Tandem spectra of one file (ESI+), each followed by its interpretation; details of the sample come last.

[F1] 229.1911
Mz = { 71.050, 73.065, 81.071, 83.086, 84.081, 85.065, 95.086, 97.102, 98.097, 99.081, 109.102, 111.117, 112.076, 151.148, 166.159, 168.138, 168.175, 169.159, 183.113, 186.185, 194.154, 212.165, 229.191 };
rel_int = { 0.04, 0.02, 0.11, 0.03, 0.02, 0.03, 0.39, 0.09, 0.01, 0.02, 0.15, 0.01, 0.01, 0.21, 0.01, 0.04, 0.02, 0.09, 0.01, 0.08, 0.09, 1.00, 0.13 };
annotation = ["C4H7O+ (C8H18N2O lost)", "", "C6H9+ (C6H16N2O2 lost)", "", "", "", "C7H11+ (C5H14N2O2 lost)", "C7H13+ (C5H12N2O2 lost)", "", "", "C8H13+ (C4H12N2O2 lost)", "", "", "C11H19+ (CH6N2O2 lost)", "", "", "", "C11H21O+ (CH4N2O lost)", "", "C11H24NO+ (HNCO lost)", "C12H20NO+ (H2O + NH3 lost)", "C12H22NO2+ (NH3 lost)", "C12H25N2O2+ (precursor)"]
Call: C12H25N2O2+; most likely C12H24N2O2 as [M+H]+. No structure assigned. Retention time: 8.7 min.

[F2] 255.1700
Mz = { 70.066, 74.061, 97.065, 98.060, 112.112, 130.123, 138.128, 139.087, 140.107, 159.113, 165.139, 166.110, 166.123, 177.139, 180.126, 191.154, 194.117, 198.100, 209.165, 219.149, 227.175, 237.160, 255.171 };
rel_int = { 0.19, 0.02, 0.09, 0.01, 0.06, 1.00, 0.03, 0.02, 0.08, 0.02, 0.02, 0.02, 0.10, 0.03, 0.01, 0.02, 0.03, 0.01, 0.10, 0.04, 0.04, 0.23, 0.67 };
annotation = ["C4H8N+ (C9H15NO3 lost)", "", "C6H9O+ (C7H14N2O2 lost)", "", "C7H14N+ (C6H9NO3 lost)", "C7H16NO+ (C6H7NO2 lost)", "", "", "C8H14NO+ (C5H9NO2 lost)", "", "", "", "C10H16NO+ (C3H7NO2 lost)", "", "", "", "", "", "C12H21N2O+ (CH2O2 lost)", "", "C12H23N2O2+ (CO lost)", "C13H21N2O2+ (H2O lost)", "C13H23N2O3+ (precursor)"]
Call: C13H23N2O3+; most likely C13H22N2O3 as [M+H]+. No structure assigned. Class: Carboxylic acids and derivatives. Retention time: 8.7 min.

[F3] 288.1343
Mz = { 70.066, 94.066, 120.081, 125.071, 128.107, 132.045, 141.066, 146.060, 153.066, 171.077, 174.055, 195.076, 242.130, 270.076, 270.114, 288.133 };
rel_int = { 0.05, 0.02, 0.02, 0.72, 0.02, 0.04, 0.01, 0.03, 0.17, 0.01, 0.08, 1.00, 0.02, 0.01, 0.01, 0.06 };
annotation = ["C4H8N+", "", "", "C6H9N2O+ (C9H9NO2 lost)", "", "C8H6NO+ (C7H12N2O2 lost)", "", "", "C7H9N2O2+ (C8H9NO lost)", "", "C10H8NO2+ (C5H10N2O lost)", "C9H11N2O3+ (C6H7N lost)", "", "", "", "C15H18N3O3+ (precursor)"]
Call: Composition C15H18N3O3+; not identified further. Retention time: 8.8 min.

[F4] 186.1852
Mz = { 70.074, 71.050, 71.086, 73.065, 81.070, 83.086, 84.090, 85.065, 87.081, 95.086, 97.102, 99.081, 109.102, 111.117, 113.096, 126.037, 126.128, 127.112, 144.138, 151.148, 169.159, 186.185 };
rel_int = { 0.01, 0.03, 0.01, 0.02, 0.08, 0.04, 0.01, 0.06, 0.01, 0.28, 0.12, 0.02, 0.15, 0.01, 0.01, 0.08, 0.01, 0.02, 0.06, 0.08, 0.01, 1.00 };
annotation = ["", "C4H7O+ (C7H17N lost)", "", "C4H9O+ (C7H15N lost)", "C6H9+ (C5H15NO lost)", "C6H11+ (C5H13NO lost)", "", "C5H9O+ (C6H15N lost)", "", "C7H11+ (C4H13NO lost)", "C7H13+ (C4H11NO lost)", "C6H11O+ (C5H13N lost)", "C8H13+ (C3H11NO lost)", "C8H15+ (C3H9NO lost)", "", "", "", "C8H15O+ (C3H9N lost)", "C8H18NO+ (C3H6 lost)", "C11H19+ (H2O + NH3 lost)", "C11H21O+ (NH3 lost)", "C11H24NO+ (precursor)"]
Call: Composition C11H24NO+; not identified further. Retention time: 8.9 min.

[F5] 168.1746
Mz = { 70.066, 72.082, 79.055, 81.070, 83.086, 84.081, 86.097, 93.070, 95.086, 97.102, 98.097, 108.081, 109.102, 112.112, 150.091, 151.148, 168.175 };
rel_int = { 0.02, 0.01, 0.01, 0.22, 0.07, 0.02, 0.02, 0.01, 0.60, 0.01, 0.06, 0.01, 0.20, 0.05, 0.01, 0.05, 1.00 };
annotation = ["", "", "", "C6H9+ (C5H13N lost)", "C6H11+ (C5H11N lost)", "C5H10N+ (C6H12 lost)", "", "", "C7H11+ (C4H11N lost)", "", "C6H12N+ (C5H10 lost)", "", "C8H13+ (C3H9N lost)", "C7H14N+ (C4H8 lost)", "", "C11H19+ (NH3 lost)", "C11H22N+ (precursor)"]
Call: Composition C11H22N+; not identified further. Retention time: 8.9 min.

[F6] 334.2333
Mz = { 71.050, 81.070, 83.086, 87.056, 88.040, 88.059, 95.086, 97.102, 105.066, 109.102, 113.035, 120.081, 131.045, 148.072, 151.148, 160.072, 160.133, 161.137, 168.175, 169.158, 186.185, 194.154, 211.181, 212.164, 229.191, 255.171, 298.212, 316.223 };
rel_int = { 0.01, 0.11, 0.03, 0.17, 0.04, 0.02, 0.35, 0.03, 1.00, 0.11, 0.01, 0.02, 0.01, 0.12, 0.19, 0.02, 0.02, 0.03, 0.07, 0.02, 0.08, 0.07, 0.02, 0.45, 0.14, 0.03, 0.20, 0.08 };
annotation = ["", "C6H9+", "", "C3H7N2O+", "C3H6NO2+", "", "C7H11+", "", "C3H9N2O2+", "C8H13+", "", "", "", "C4H10N3O3+ (C11H22O2 lost)", "C11H19+ (C4H13N3O5 lost)", "", "", "", "C11H22N+ (C4H10N2O5 lost)", "", "C11H24NO+ (C4H8N2O4 lost)", "C12H20NO+ (C3H12N2O4 lost)", "", "C12H22NO2+ (C3H10N2O3 lost)", "C12H25N2O2+ (C3H7NO3 lost)", "", "C15H28N3O3+ (2 H2O lost)", ""]
Call: Formula C15H31N3O5 ([M+H]+), rings plus double bonds: 2. No structure assigned. Retention time: 8.9 min.

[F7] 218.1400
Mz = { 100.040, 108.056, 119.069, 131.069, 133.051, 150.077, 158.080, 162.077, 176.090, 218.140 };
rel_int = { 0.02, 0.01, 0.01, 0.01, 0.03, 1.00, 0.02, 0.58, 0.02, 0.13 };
annotation = ["", "", "", "", "", "C6H8N5+ (C5H8 lost)", "", "C7H8N5+ (C4H8 lost)", "", "C11H16N5+ (precursor)"]
Call: Composition C11H16N5+; not identified further. Retention time: 8.9 min.

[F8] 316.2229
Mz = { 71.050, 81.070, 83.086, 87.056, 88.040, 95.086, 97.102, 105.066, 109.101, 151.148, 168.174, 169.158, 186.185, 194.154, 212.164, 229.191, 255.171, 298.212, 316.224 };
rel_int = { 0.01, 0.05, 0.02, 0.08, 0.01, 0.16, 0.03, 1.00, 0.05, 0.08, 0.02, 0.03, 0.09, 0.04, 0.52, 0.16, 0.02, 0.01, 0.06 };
annotation = ["", "C6H9+", "", "C3H7N2O+", "", "C7H11+", "", "C3H9N2O2+", "C8H13+", "C11H19+ (C4H11N3O4 lost)", "", "", "C11H24NO+ (C4H6N2O3 lost)", "C12H20NO+ (C3H10N2O3 lost)", "C12H22NO2+ (C3H8N2O2 lost)", "C12H25N2O2+ (C3H5NO2 lost)", "", "", "C15H30N3O4+ (precursor)"]
Call: Formula only (level 4): C15H29N3O4, [M+H]+. Retention time: 8.9 min.

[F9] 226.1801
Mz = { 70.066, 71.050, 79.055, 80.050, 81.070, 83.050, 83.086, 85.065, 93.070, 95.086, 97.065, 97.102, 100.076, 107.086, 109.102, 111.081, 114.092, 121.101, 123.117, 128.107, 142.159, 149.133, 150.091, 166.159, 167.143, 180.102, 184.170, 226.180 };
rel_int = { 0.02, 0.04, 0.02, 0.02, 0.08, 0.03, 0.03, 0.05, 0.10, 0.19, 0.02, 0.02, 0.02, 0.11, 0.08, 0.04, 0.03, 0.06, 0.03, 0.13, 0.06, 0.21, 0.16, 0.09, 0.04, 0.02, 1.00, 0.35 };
annotation = ["", "", "", "", "C6H9+ (C7H15NO2 lost)", "", "", "C5H9O+ (C8H15NO lost)", "C7H9+ (C6H15NO2 lost)", "C7H11+ (C6H13NO2 lost)", "", "", "", "C8H11+ (C5H13NO2 lost)", "C8H13+ (C5H11NO2 lost)", "C7H11O+ (C6H13NO lost)", "", "C9H13+ (C4H11NO2 lost)", "", "C7H14NO+ (C6H10O lost)", "C9H20N+ (C4H4O2 lost)", "C11H17+ (C2H7NO2 lost)", "", "C11H20N+ (C2H4O2 lost)", "", "", "C11H22NO+ (C2H2O lost)", "C13H24NO2+ (precursor)"]
Call: Composition C13H24NO2+; not identified further. Retention time: 8.9 min.

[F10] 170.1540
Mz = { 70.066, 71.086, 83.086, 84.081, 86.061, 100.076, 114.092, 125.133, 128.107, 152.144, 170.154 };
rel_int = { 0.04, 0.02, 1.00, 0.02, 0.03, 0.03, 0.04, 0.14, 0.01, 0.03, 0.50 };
annotation = ["", "", "C6H11+ (C4H9NO lost)", "", "", "", "C6H12NO+ (C4H8 lost)", "C9H17+ (CH3NO lost)", "", "", "C10H20NO+ (precursor)"]
Call: Composition C10H20NO+; not identified further. Retention time: 8.9 min.

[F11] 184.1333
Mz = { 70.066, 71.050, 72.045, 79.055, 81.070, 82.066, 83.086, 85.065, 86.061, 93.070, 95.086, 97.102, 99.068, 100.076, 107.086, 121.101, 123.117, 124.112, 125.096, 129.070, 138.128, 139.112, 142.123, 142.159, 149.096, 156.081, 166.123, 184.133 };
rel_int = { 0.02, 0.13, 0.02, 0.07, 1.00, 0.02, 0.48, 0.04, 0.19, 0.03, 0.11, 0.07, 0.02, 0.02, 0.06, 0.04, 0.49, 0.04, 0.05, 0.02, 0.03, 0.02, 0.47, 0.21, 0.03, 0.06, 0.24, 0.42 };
annotation = ["", "C4H7O+ (C6H11NO lost)", "", "C6H7+ (C4H11NO2 lost)", "C6H9+ (C4H9NO2 lost)", "", "C6H11+ (C4H7NO2 lost)", "C5H9O+ (C5H9NO lost)", "C4H8NO+ (C6H10O lost)", "", "C7H11+ (C3H7NO2 lost)", "C7H13+ (C3H5NO2 lost)", "", "", "C8H11+ (C2H7NO2 lost)", "", "C9H15+ (CH3NO2 lost)", "C8H14N+ (C2H4O2 lost)", "C8H13O+ (C2H5NO lost)", "", "", "", "C8H16NO+ (C2H2O lost)", "", "", "", "C10H16NO+ (H2O lost)", "C10H18NO2+ (precursor)"]
Call: Composition C10H18NO2+; not identified further. Retention time: 8.9 min.

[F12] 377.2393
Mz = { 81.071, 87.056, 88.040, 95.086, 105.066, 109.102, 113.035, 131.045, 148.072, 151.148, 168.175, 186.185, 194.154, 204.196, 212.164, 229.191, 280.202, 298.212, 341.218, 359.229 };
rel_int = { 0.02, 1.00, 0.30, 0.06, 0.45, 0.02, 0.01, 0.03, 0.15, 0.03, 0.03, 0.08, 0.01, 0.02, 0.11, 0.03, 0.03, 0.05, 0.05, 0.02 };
annotation = ["", "C3H7N2O+", "C3H6NO2+", "C7H11+", "C3H9N2O2+", "", "", "", "C4H10N3O3+", "", "", "C11H24NO+ (C5H9N3O5 lost)", "", "", "C12H22NO2+ (C4H11N3O4 lost)", "", "", "C15H28N3O3+ (CH5NO3 lost)", "C16H29N4O4+ (2 H2O lost)", ""]
Call: Ion formula probably C16H33N4O6+. Class: Carboxylic acids and derivatives. Retention time: 8.9 min.

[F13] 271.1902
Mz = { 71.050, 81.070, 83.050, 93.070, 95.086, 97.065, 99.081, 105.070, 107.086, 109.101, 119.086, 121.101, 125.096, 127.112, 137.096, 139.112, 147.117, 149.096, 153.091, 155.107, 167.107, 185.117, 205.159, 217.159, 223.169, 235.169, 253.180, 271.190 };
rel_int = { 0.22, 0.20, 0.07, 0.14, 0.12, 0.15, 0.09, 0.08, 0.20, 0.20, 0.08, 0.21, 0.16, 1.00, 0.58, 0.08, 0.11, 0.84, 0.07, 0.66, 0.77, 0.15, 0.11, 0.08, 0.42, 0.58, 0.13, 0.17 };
annotation = ["C4H7O+", "C6H9+ (C9H18O4 lost)", "C5H7O+ (C10H20O3 lost)", "C7H9+ (C8H18O4 lost)", "C7H11+ (C8H16O4 lost)", "C6H9O+ (C9H18O3 lost)", "C6H11O+ (C9H16O3 lost)", "C8H9+ (C7H18O4 lost)", "C8H11+ (C7H16O4 lost)", "C8H13+ (C7H14O4 lost)", "C9H11+ (C6H16O4 lost)", "C9H13+ (C6H14O4 lost)", "C8H13O+ (C7H14O3 lost)", "C8H15O+ (C7H12O3 lost)", "C9H13O+ (C6H14O3 lost)", "C9H15O+ (C6H12O3 lost)", "C11H15+ (C4H12O4 lost)", "C10H13O+ (C5H14O3 lost)", "C9H13O2+ (C6H14O2 lost)", "C9H15O2+ (C6H12O2 lost)", "C10H15O2+ (C5H12O2 lost)", "C10H17O3+ (C5H10O lost)", "C14H21O+ (CH6O3 lost)", "C15H21O+ (3 H2O lost)", "C14H23O2+ (CH4O2 lost)", "C15H23O2+ (2 H2O lost)", "C15H25O3+ (H2O lost)", "C15H27O4+ (precursor)"]
Call: C15H27O4+; most likely C15H26O4 as [M+H]+. No structure assigned. Retention time: 9.0 min.

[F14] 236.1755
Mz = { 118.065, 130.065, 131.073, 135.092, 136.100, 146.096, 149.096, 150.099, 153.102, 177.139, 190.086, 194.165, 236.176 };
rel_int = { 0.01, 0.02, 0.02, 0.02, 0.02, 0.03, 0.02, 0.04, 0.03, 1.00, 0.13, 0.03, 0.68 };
annotation = ["", "", "", "", "", "", "", "", "", "C11H17N2+ (C2H5NO lost)", "", "", "C13H22N3O+ (precursor)"]
Call: Composition C13H22N3O+; not identified further. Retention time: 9.0 min.

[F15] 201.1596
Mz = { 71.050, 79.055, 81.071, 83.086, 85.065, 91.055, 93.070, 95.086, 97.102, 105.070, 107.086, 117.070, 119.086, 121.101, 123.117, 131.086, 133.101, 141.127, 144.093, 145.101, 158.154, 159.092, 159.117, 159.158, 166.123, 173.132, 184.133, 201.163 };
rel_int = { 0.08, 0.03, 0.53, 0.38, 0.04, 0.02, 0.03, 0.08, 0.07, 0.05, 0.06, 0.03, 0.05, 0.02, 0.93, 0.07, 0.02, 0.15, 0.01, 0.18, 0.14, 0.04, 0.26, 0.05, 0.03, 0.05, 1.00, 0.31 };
annotation = ["C4H7O+ (C6H14N2O lost)", "", "C6H9+ (C4H12N2O2 lost)", "C6H11+ (C4H10N2O2 lost)", "", "", "", "C7H11+ (C3H10N2O2 lost)", "C7H13+ (C3H8N2O2 lost)", "C8H9+ (C2H12N2O2 lost)", "C8H11+ (C2H10N2O2 lost)", "", "C9H11+ (CH10N2O2 lost)", "", "C9H15+ (CH6N2O2 lost)", "", "", "C9H17O+ (CH4N2O lost)", "", "", "C9H20NO+ (HNCO lost)", "", "", "", "", "", "C10H18NO2+ (NH3 lost)", ""]
Call: C10H21N2O2+; most likely C10H20N2O2 as [M+H]+. No structure assigned. Retention time: 9.0 min.
Candidates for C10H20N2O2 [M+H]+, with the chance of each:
- 8-oxononylurea, CC(=O)CCCCCCCNC(N)=O: 42%
- not listed: 58%

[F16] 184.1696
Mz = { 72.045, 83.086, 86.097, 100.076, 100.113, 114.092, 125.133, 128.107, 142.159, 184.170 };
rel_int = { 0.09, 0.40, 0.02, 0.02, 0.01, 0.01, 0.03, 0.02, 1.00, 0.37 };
annotation = ["C3H6NO+ (C8H16 lost)", "C6H11+ (C5H11NO lost)", "", "", "", "", "", "", "C9H20N+ (C2H2O lost)", "C11H22NO+ (precursor)"]
Call: C11H22NO+; most likely C11H21NO as [M+H]+. No structure assigned. Retention time: 9.0 min.
Candidates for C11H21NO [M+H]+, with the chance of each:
- N-non-8-enylacetamide, C=CCCCCCCCNC(C)=O: 18%
- not listed: 82%

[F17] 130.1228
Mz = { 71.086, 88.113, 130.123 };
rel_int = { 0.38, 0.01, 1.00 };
annotation = ["C5H11+ (C2H5NO lost)", "", "C7H16NO+ (precursor)"]
Call: Composition C7H16NO+; not identified further. Retention time: 9.0 min.

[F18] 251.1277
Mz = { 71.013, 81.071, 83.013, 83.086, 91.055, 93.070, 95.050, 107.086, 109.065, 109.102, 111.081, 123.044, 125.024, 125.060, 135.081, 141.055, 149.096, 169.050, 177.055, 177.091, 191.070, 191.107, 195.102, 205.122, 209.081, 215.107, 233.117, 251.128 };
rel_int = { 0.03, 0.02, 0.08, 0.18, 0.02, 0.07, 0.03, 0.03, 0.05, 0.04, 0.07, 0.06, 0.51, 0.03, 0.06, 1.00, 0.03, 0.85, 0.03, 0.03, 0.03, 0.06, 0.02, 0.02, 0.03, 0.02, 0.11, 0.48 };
annotation = ["", "", "C4H3O2+ (C10H16O2 lost)", "C6H11+ (C8H8O4 lost)", "", "C7H9+ (C7H10O4 lost)", "", "", "C7H9O+ (C7H10O3 lost)", "", "C7H11O+ (C7H8O3 lost)", "C7H7O2+ (C7H12O2 lost)", "C6H5O3+ (C8H14O lost)", "", "C9H11O+ (C5H8O3 lost)", "C7H9O3+ (C7H10O lost)", "", "C8H9O4+ (C6H10 lost)", "", "", "", "C12H15O2+ (C2H4O2 lost)", "", "", "", "", "C14H17O3+ (H2O lost)", "C14H19O4+ (precursor)"]
Call: C14H19O4+; most likely C14H18O4 as [M+H]+. No structure assigned. Retention time: 9.0 min.

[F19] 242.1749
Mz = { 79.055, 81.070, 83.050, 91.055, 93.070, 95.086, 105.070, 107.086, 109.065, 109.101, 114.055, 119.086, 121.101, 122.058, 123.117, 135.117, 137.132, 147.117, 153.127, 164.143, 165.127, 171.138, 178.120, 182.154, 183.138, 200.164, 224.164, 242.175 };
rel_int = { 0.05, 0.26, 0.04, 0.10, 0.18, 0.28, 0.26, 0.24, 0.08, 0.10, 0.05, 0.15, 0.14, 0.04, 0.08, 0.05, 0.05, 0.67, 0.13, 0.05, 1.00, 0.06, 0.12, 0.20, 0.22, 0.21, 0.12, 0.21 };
annotation = ["C6H7+ (C7H17NO3 lost)", "C6H9+ (C7H15NO3 lost)", "C5H7O+ (C8H17NO2 lost)", "C7H7+ (C6H17NO3 lost)", "C7H9+ (C6H15NO3 lost)", "C7H11+ (C6H13NO3 lost)", "C8H9+ (C5H15NO3 lost)", "C8H11+ (C5H13NO3 lost)", "C7H9O+ (C6H15NO2 lost)", "C8H13+ (C5H11NO3 lost)", "C5H8NO2+ (C8H16O lost)", "C9H11+ (C4H13NO3 lost)", "C9H13+ (C4H11NO3 lost)", "", "C9H15+ (C4H9NO3 lost)", "C10H15+ (C3H9NO3 lost)", "C10H17+ (C3H7NO3 lost)", "C11H15+ (C2H9NO3 lost)", "C10H17O+ (C3H7NO2 lost)", "C11H18N+ (C2H6O3 lost)", "C11H17O+ (C2H7NO2 lost)", "C10H19O2+ (C3H5NO lost)", "", "C11H20NO+ (C2H4O2 lost)", "C11H19O2+ (C2H5NO lost)", "C11H22NO2+ (C2H2O lost)", "C13H22NO2+ (H2O lost)", "C13H24NO3+ (precursor)"]
Call: C13H24NO3+; most likely C13H23NO3 as [M+H]+. No structure assigned. Retention time: 9.0 min.

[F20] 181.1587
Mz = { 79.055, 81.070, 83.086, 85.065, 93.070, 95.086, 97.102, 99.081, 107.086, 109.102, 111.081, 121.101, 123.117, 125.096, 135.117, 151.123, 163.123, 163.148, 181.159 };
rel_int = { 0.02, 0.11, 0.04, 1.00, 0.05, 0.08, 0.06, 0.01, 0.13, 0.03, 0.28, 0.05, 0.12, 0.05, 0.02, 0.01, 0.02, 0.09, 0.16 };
annotation = ["", "C6H9+ (C6H12O lost)", "", "C5H9O+ (C7H12 lost)", "C7H9+ (C5H12O lost)", "C7H11+ (C5H10O lost)", "C7H13+ (C5H8O lost)", "", "C8H11+ (C4H10O lost)", "", "C7H11O+ (C5H10 lost)", "C9H13+ (C3H8O lost)", "C9H15+ (C3H6O lost)", "C8H13O+ (C4H8 lost)", "", "", "", "C12H19+ (H2O lost)", "C12H21O+ (precursor)"]
Call: Composition C12H21O+; not identified further. Retention time: 9.0 min.
Candidates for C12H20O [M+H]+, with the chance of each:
- CC(=O)C=CC1(C)CCCC1(C)C (in silico): 5%
- 4-(2,2-dimethylcyclohexyl)but-3-en-2-one, CC(=O)C=CC1CCCCC1(C)C: 4%
- 5,9-dimethyldeca-3,8-dien-2-one, CC(=O)C=CC(C)CCC=C(C)C: 3%
- not listed: 88%

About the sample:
Organism: Streptomyces scabies
MS platform: Q Exactive
Study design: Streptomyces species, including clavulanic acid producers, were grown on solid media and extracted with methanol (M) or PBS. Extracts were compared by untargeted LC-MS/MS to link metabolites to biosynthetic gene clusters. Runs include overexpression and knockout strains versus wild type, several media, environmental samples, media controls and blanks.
Sample metadata: extract: methanol; medium: YMS; genotype: knockout
Dataset: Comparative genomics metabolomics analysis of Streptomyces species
